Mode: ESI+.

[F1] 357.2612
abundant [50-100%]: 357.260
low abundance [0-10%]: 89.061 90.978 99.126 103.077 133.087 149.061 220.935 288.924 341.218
C18H38NaO5+; most likely C18H38O5 as [M+Na]+. No structure assigned. This ion alone may not settle the call. Eluted at 373 s.
Fragment ions: m/z 357.260 precursor | m/z 103.077 C5H11O2+

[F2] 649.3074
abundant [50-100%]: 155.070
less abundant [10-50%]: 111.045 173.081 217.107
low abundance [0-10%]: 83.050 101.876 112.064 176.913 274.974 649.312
The ion is C30H49O15+. This ion alone may not settle the call. Eluted at 382 s.
Fragment ions: m/z 649.312 precursor | m/z 217.107 C10H17O5+ | m/z 173.081 C8H13O4+ | m/z 155.070 C8H11O3+ | m/z 111.045 C6H7O2+ | m/z 83.050 C5H7O+

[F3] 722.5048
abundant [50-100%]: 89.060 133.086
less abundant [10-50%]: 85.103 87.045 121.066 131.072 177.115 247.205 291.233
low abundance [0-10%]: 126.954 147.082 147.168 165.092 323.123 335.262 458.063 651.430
The ion is C37H72NO12+. Class: Phenol ethers. Eluted at 397 s.
Fragment ions: m/z 291.233 C19H31O2+ | m/z 247.205 C17H27O+ | m/z 165.092 C10H13O2+ | m/z 147.082 C10H11O+ | m/z 133.086 C6H13O3+ | m/z 131.072 C6H11O3+ | m/z 121.066 C8H9O+ | m/z 89.060 C4H9O2+ | m/z 87.045 C4H7O2+ | m/z 85.103 C6H13+

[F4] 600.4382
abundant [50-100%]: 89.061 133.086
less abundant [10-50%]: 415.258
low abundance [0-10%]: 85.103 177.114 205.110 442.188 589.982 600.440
C29H62NO11+; most likely C29H58O11 as [M+NH4]+. No structure assigned. Eluted at 405 s.
Chance of each structure for C29H58O11 [M+NH4]+: 0.15 CCCCCCCCCCCOCCOCCOCCOCCOCCOCCOCCOCCOCC(=O)O (in silico) | 0.04 CCCCCCCCCCC(=O)OCCOCCOCCOCCOCCOCCOCCOCCOCCO (in silico) | 0.81 other
Fragment ions: m/z 600.440 precursor | m/z 415.258 C18H39O10+ | m/z 177.114 C8H17O4+ | m/z 133.086 C6H13O3+ | m/z 89.061 C4H9O2+ | m/z 85.103 C6H13+

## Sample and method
Source: Homo sapiens
Instrument: Q Exactive
Study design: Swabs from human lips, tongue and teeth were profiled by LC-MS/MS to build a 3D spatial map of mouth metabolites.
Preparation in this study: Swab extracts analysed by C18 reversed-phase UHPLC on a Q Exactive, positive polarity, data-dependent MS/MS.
Method: C18 RP-UHPLC, Q Exactive, positive mode
Material: mouth swab
Data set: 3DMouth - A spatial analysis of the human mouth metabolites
